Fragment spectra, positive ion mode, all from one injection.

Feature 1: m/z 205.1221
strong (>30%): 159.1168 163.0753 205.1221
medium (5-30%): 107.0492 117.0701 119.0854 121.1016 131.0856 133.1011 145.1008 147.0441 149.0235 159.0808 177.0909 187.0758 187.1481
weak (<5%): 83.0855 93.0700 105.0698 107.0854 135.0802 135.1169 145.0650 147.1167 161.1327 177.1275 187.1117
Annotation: Ion formula C13H17O2+; adduct and structure open. Eluted at 752 s.
Assigned peaks: 107.0492: C7H7O+ (loss of C6H10O) | 107.0854: C8H11+ (loss of C5H6O2) | 117.0701: C9H9+ (loss of C4H8O2) | 119.0854: C9H11+ (loss of C4H6O2) | 121.1016: C9H13+ (loss of C4H4O2) | 131.0856: C10H11+ (loss of C3H6O2) | 133.1011: C10H13+ (loss of C3H4O2) | 135.0802: C9H11O+ (loss of C4H6O) | 135.1169: C10H15+ (loss of C3H2O2) | 145.1008: C11H13+ (loss of C2H4O2) | 147.0441: C9H7O2+ (loss of C4H10) | 147.1167: C11H15+ (loss of C2H2O2) | 159.0808: C11H11O+ (loss of C2H6O) | 159.1168: C12H15+ (loss of CH2O2) | 161.1327: C12H17+ (loss of CO2) | 163.0753: C10H11O2+ (loss of C3H6) | 177.0909: C11H13O2+ (loss of C2H4) | 177.1275: C12H17O+ (loss of CO) | 187.1117: C13H15O+ (loss of H2O) | 205.1221: C13H17O2+ (precursor)

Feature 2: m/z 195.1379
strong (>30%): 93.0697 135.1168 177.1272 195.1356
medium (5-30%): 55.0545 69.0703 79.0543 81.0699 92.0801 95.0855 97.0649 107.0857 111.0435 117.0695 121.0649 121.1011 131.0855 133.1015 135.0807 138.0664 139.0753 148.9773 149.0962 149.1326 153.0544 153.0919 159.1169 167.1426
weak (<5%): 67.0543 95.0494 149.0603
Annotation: Ion formula C12H19O2+; adduct and structure open. Eluted at 752 s.
Assigned peaks: 55.0545: C4H7+ | 67.0543: C5H7+ | 69.0703: C5H9+ | 79.0543: C6H7+ | 81.0699: C6H9+ | 93.0697: C7H9+ | 95.0494: C6H7O+ | 95.0855: C7H11+ | 97.0649: C6H9O+ (loss of C6H10O) | 107.0857: C8H11+ (loss of C4H8O2) | 111.0435: C6H7O2+ (loss of C6H12) | 117.0695: C9H9+ (loss of C3H10O2) | 121.0649: C8H9O+ (loss of C4H10O) | 121.1011: C9H13+ (loss of C3H6O2) | 131.0855: C10H11+ (loss of C2H8O2) | 133.1015: C10H13+ (loss of C2H6O2) | 135.0807: C9H11O+ (loss of C3H8O) | 135.1168: C10H15+ (loss of C2H4O2) | 139.0753: C8H11O2+ (loss of C4H8) | 149.0962: C10H13O+ (loss of C2H6O) | 149.1326: C11H17+ (loss of CH2O2) | 159.1169: C12H15+ (loss of 2 H2O) | 167.1426: C11H19O+ (loss of CO) | 177.1272: C12H17O+ (loss of H2O) | 195.1356: C12H19O2+ (precursor)

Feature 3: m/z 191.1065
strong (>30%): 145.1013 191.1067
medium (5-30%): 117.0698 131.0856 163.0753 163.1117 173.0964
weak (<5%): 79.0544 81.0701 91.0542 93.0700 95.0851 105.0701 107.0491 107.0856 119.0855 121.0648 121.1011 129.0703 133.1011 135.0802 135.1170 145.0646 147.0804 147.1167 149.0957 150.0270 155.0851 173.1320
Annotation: Ion formula C12H15O2+; adduct and structure open. Eluted at 753 s.
Assigned peaks: 81.0701: C6H9+ | 91.0542: C7H7+ | 93.0700: C7H9+ (loss of C5H6O2) | 105.0701: C8H9+ (loss of C4H6O2) | 107.0491: C7H7O+ (loss of C5H8O) | 107.0856: C8H11+ (loss of C4H4O2) | 117.0698: C9H9+ (loss of C3H6O2) | 119.0855: C9H11+ (loss of C3H4O2) | 121.1011: C9H13+ (loss of C3H2O2) | 131.0856: C10H11+ (loss of C2H4O2) | 133.1011: C10H13+ (loss of C2H2O2) | 135.0802: C9H11O+ (loss of C3H4O) | 135.1170: C10H15+ (loss of C2O2) | 145.0646: C10H9O+ (loss of C2H6O) | 145.1013: C11H13+ (loss of CH2O2) | 147.0804: C10H11O+ (loss of C2H4O) | 147.1167: C11H15+ (loss of CO2) | 149.0957: C10H13O+ (loss of C2H2O) | 155.0851: C12H11+ (loss of 2 H2O) | 163.0753: C10H11O2+ (loss of C2H4) | 163.1117: C11H15O+ (loss of CO) | 173.0964: C12H13O+ (loss of H2O) | 191.1067: C12H15O2+ (precursor)

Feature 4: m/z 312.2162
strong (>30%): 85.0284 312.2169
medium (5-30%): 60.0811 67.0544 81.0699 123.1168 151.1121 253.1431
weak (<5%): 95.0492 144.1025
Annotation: Lipid: CAR 10:2 (C17H29NO4, [M+H]+). Eluted at 753 s.
Assigned peaks: 60.0811: C3H10N+ | 67.0544: C5H7+ | 81.0699: C6H9+ | 85.0284: C4H5O2+ | 95.0492: C6H7O+ | 123.1168: C9H15+ | 151.1121: C10H15O+ | 253.1431: C14H21O4+ (loss of C3H9N) | 312.2169: C17H30NO4+ (precursor)

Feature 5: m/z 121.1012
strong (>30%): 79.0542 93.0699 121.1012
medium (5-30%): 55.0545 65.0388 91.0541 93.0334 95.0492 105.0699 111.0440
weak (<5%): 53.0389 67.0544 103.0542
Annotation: Ion formula C9H13+; adduct and structure open. Eluted at 754 s.
Assigned peaks: 53.0389: C4H5+ (loss of C5H8) | 55.0545: C4H7+ (loss of C5H6) | 65.0388: C5H5+ (loss of C4H8) | 79.0542: C6H7+ (loss of C3H6) | 91.0541: C7H7+ (loss of C2H6) | 93.0699: C7H9+ (loss of C2H4) | 105.0699: C8H9+ (loss of CH4) | 121.1012: C9H13+ (precursor)

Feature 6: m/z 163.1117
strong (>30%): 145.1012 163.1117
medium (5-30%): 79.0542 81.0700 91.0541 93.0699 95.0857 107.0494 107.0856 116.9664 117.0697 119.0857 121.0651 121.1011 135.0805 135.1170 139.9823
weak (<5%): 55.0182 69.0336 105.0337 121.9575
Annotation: Ion formula C11H15O+; adduct and structure open. Eluted at 755 s.
Assigned peaks: 55.0182: C3H3O+ | 69.0336: C4H5O+ (loss of C7H10) | 79.0542: C6H7+ (loss of C5H8O) | 81.0700: C6H9+ (loss of C5H6O) | 91.0541: C7H7+ (loss of C4H8O) | 93.0699: C7H9+ (loss of C4H6O) | 95.0857: C7H11+ (loss of C4H4O) | 105.0337: C7H5O+ (loss of C4H10) | 107.0494: C7H7O+ (loss of C4H8) | 107.0856: C8H11+ (loss of C3H4O) | 117.0697: C9H9+ (loss of C2H6O) | 119.0857: C9H11+ (loss of C2H4O) | 121.0651: C8H9O+ (loss of C3H6) | 121.1011: C9H13+ (loss of C2H2O) | 135.0805: C9H11O+ (loss of C2H4) | 135.1170: C10H15+ (loss of CO) | 145.1012: C11H13+ (loss of H2O) | 163.1117: C11H15O+ (precursor)

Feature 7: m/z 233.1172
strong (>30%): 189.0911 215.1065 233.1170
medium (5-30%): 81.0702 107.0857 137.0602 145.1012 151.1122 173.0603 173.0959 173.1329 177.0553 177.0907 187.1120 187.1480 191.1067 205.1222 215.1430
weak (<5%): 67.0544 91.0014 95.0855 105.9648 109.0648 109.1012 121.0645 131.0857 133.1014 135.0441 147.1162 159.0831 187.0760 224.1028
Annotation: Ion formula C14H17O3+; adduct and structure open. Eluted at 755 s.
Structure candidates for C14H18O4 [M+H-H2O]+, most likely first: delta-CEHC, Cc1cc(O)cc2c1OC(C)(CCC(=O)O)CC2 0.15 | other 0.85
Assigned peaks: 67.0544: C5H7+ | 81.0702: C6H9+ | 95.0855: C7H11+ | 107.0857: C8H11+ | 109.0648: C7H9O+ | 109.1012: C8H13+ | 121.0645: C8H9O+ | 131.0857: C10H11+ | 133.1014: C10H13+ | 135.0441: C8H7O2+ (loss of C6H10O) | 137.0602: C8H9O2+ (loss of C6H8O) | 145.1012: C11H13+ (loss of C3H4O3) | 147.1162: C11H15+ (loss of C3H2O3) | 151.1122: C10H15O+ (loss of C4H2O2) | 173.0603: C11H9O2+ (loss of C3H8O) | 173.0959: C12H13O+ (loss of C2H4O2) | 177.0553: C10H9O3+ (loss of C4H8) | 177.0907: C11H13O2+ (loss of C3H4O) | 187.0760: C12H11O2+ (loss of C2H6O) | 187.1120: C13H15O+ (loss of CH2O2) | 189.0911: C12H13O2+ (loss of C2H4O) | 191.1067: C12H15O2+ (loss of C2H2O) | 205.1222: C13H17O2+ (loss of CO) | 215.1065: C14H15O2+ (loss of H2O) | 233.1170: C14H17O3+ (precursor)

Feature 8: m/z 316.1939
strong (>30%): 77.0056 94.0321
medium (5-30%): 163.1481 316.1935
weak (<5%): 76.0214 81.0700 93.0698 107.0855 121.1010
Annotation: Ion formula C16H30NO3S+; adduct and structure open. Eluted at 756 s.
Assigned peaks: 76.0214: C2H6NS+ | 77.0056: C2H5OS+ | 93.0698: C7H9+ | 94.0321: C2H8NOS+ | 121.1010: C9H13+ | 163.1481: C12H19+ | 316.1935: C16H30NO3S+ (precursor)

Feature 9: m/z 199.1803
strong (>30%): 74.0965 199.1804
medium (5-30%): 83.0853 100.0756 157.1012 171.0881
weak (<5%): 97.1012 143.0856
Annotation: C11H23N2O+; most likely C11H22N2O as [M+H]+. No structure assigned. Eluted at 756 s.
Structure candidates for C11H22N2O [M+H]+, most likely first: 3-cyclohexyl-1,1-diethylurea, CCN(CC)C(=O)NC1CCCCC1 0.20 | 3-(cyclopentylmethyl)-1,1-diethylurea, CCN(CC)C(=O)NCC1CCCC1 0.04 | other 0.76
Assigned peaks: 74.0965: C4H12N+ | 83.0853: C6H11+ | 100.0756: C5H10NO+ (loss of C6H13N) | 199.1804: C11H23N2O+ (precursor)

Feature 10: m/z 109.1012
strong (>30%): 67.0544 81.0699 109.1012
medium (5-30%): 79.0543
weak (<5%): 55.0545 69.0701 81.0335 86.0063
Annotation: Ion formula C8H13+; adduct and structure open. Eluted at 758 s.
Assigned peaks: 55.0545: C4H7+ (loss of C4H6) | 67.0544: C5H7+ (loss of C3H6) | 79.0543: C6H7+ (loss of C2H6) | 81.0699: C6H9+ (loss of C2H4) | 109.1012: C8H13+ (precursor)

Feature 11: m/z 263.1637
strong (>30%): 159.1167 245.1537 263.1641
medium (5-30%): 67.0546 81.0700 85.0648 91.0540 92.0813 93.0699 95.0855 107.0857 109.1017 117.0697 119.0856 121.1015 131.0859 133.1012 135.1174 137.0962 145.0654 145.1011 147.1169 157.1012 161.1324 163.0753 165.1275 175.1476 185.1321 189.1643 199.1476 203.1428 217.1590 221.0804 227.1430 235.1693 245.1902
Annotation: Ion formula C16H23O3+; adduct and structure open. Eluted at 759 s.
Assigned peaks: 67.0546: C5H7+ | 81.0700: C6H9+ | 85.0648: C5H9O+ | 91.0540: C7H7+ | 93.0699: C7H9+ | 95.0855: C7H11+ | 107.0857: C8H11+ | 109.1017: C8H13+ | 117.0697: C9H9+ | 119.0856: C9H11+ | 121.1015: C9H13+ | 131.0859: C10H11+ | 133.1012: C10H13+ | 135.1174: C10H15+ | 137.0962: C9H13O+ | 145.0654: C10H9O+ | 145.1011: C11H13+ | 147.1169: C11H15+ | 157.1012: C12H13+ | 159.1167: C12H15+ | 161.1324: C12H17+ | 163.0753: C10H11O2+ | 165.1275: C11H17O+ (loss of C5H6O2) | 175.1476: C13H19+ (loss of C3H4O3) | 185.1321: C14H17+ (loss of C2H6O3) | 189.1643: C14H21+ (loss of C2H2O3) | 199.1476: C15H19+ (loss of CH2O2 + H2O) | 203.1428: C14H19O+ (loss of C2H4O2) | 217.1590: C15H21O+ (loss of CH2O2) | 227.1430: C16H19O+ (loss of 2 H2O) | 235.1693: C15H23O2+ (loss of CO) | 245.1537: C16H21O2+ (loss of H2O) | 263.1641: C16H23O3+ (precursor)

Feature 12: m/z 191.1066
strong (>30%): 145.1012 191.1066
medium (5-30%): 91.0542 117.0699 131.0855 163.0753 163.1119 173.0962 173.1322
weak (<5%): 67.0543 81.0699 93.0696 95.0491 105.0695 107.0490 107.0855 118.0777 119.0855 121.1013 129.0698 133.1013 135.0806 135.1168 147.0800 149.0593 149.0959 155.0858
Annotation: Ion formula C12H15O2+; adduct and structure open. Eluted at 760 s.
Assigned peaks: 91.0542: C7H7+ | 93.0696: C7H9+ (loss of C5H6O2) | 105.0695: C8H9+ (loss of C4H6O2) | 107.0490: C7H7O+ (loss of C5H8O) | 107.0855: C8H11+ (loss of C4H4O2) | 117.0699: C9H9+ (loss of C3H6O2) | 119.0855: C9H11+ (loss of C3H4O2) | 121.1013: C9H13+ (loss of C3H2O2) | 131.0855: C10H11+ (loss of C2H4O2) | 133.1013: C10H13+ (loss of C2H2O2) | 135.0806: C9H11O+ (loss of C3H4O) | 135.1168: C10H15+ (loss of C2O2) | 145.1012: C11H13+ (loss of CH2O2) | 147.0800: C10H11O+ (loss of C2H4O) | 149.0593: C9H9O2+ (loss of C3H6) | 149.0959: C10H13O+ (loss of C2H2O) | 155.0858: C12H11+ (loss of 2 H2O) | 163.0753: C10H11O2+ (loss of C2H4) | 163.1119: C11H15O+ (loss of CO) | 173.0962: C12H13O+ (loss of H2O) | 191.1066: C12H15O2+ (precursor)

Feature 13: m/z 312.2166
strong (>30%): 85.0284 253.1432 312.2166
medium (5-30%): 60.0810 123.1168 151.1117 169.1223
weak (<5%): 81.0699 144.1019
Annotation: Lipid: CAR 10:2 (C17H29NO4, [M+H]+). Eluted at 761 s.
Assigned peaks: 60.0810: C3H10N+ | 85.0284: C4H5O2+ | 123.1168: C9H15+ | 151.1117: C10H15O+ | 169.1223: C10H17O2+ | 253.1432: C14H21O4+ (loss of C3H9N) | 312.2166: C17H30NO4+ (precursor)

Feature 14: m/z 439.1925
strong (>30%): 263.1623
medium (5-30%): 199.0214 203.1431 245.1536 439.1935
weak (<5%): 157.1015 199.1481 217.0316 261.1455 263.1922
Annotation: C20H32NaO9+; most likely C20H32O9 as [M+Na]+. No structure assigned. Eluted at 762 s.
Assigned peaks: 199.0214: C6H8NaO6+ | 199.1481: C15H19+ | 203.1431: C14H19O+ | 217.0316: C6H10NaO7+ | 245.1536: C16H21O2+ | 263.1623: C14H24NaO3+ | 439.1935: C20H32NaO9+ (precursor)

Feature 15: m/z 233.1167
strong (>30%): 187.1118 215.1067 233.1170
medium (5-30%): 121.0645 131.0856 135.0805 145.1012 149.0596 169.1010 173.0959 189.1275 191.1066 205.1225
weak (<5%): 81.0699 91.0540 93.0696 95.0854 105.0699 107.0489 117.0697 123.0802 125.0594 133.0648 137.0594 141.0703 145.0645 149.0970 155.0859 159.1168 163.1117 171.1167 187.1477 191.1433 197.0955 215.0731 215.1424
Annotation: C14H17O3+; most likely C14H16O3 as [M+H]+. No structure assigned. Eluted at 762 s.
Assigned peaks: 81.0699: C6H9+ | 91.0540: C7H7+ | 93.0696: C7H9+ | 95.0854: C7H11+ | 105.0699: C8H9+ | 107.0489: C7H7O+ | 117.0697: C9H9+ | 121.0645: C8H9O+ | 123.0802: C8H11O+ | 125.0594: C7H9O2+ | 131.0856: C10H11+ | 133.0648: C9H9O+ | 135.0805: C9H11O+ (loss of C5H6O2) | 137.0594: C8H9O2+ (loss of C6H8O) | 141.0703: C11H9+ (loss of C3H8O3) | 145.1012: C11H13+ (loss of C3H4O3) | 149.0596: C9H9O2+ (loss of C5H8O) | 149.0970: C10H13O+ (loss of C4H4O2) | 155.0859: C12H11+ (loss of C2H6O3) | 159.1168: C12H15+ (loss of C2H2O3) | 163.1117: C11H15O+ (loss of C3H2O2) | 169.1010: C13H13+ (loss of CH2O2 + H2O) | 171.1167: C13H15+ (loss of CH2O3) | 173.0959: C12H13O+ (loss of C2H4O2) | 187.1118: C13H15O+ (loss of CH2O2) | 189.1275: C13H17O+ (loss of CO2) | 191.1066: C12H15O2+ (loss of C2H2O) | 197.0955: C14H13O+ (loss of 2 H2O) | 205.1225: C13H17O2+ (loss of CO) | 215.1067: C14H15O2+ (loss of H2O) | 233.1170: C14H17O3+ (precursor)

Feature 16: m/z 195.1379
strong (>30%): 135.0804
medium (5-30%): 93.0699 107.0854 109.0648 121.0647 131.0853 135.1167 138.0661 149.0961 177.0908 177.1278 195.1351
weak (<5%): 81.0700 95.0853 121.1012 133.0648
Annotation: Ion formula C12H19O2+; adduct and structure open. Eluted at 764 s.
Assigned peaks: 81.0700: C6H9+ | 93.0699: C7H9+ | 95.0853: C7H11+ | 107.0854: C8H11+ (loss of C4H8O2) | 109.0648: C7H9O+ (loss of C5H10O) | 121.0647: C8H9O+ (loss of C4H10O) | 121.1012: C9H13+ (loss of C3H6O2) | 131.0853: C10H11+ (loss of C2H8O2) | 135.0804: C9H11O+ (loss of C3H8O) | 135.1167: C10H15+ (loss of C2H4O2) | 149.0961: C10H13O+ (loss of C2H6O) | 177.1278: C12H17O+ (loss of H2O)

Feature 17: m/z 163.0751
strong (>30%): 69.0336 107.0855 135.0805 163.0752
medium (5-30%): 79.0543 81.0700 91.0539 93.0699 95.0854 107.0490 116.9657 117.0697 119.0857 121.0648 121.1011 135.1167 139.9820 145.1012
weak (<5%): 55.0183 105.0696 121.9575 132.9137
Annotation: Ion formula C10H11O2+; adduct and structure open. Eluted at 764 s.
Assigned peaks: 55.0183: C3H3O+ | 69.0336: C4H5O+ (loss of C6H6O) | 79.0543: C6H7+ (loss of C4H4O2) | 81.0700: C6H9+ (loss of C4H2O2) | 91.0539: C7H7+ (loss of C3H4O2) | 93.0699: C7H9+ (loss of C3H2O2) | 105.0696: C8H9+ (loss of C2H2O2) | 107.0490: C7H7O+ (loss of C3H4O) | 107.0855: C8H11+ (loss of C2O2) | 117.0697: C9H9+ (loss of CH2O2) | 119.0857: C9H11+ (loss of CO2) | 121.0648: C8H9O+ (loss of C2H2O) | 135.0805: C9H11O+ (loss of CO) | 163.0752: C10H11O2+ (precursor)

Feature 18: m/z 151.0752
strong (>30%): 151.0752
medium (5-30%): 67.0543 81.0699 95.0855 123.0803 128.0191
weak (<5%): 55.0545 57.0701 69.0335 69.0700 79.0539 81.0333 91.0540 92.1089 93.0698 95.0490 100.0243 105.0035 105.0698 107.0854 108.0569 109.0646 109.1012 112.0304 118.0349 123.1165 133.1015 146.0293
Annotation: Ion formula C9H11O2+; adduct and structure open. Eluted at 765 s.
Assigned peaks: 55.0545: C4H7+ (loss of C5H4O2) | 67.0543: C5H7+ (loss of C4H4O2) | 69.0335: C4H5O+ (loss of C5H6O) | 81.0333: C5H5O+ (loss of C4H6O) | 81.0699: C6H9+ (loss of C3H2O2) | 91.0540: C7H7+ (loss of C2H4O2) | 93.0698: C7H9+ (loss of C2H2O2) | 95.0490: C6H7O+ (loss of C3H4O) | 95.0855: C7H11+ (loss of C2O2) | 105.0698: C8H9+ (loss of CH2O2) | 107.0854: C8H11+ (loss of CO2) | 109.0646: C7H9O+ (loss of C2H2O) | 123.0803: C8H11O+ (loss of CO) | 151.0752: C9H11O2+ (precursor)

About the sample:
Species: Homo sapiens
Sample: treatment: nonsmokers; material: urine; method: LC-MS/MS positive, data-dependent MS2 setting IE1
Data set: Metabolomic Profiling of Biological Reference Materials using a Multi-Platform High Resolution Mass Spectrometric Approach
Tags: Metabolomics, Biofluid
Repository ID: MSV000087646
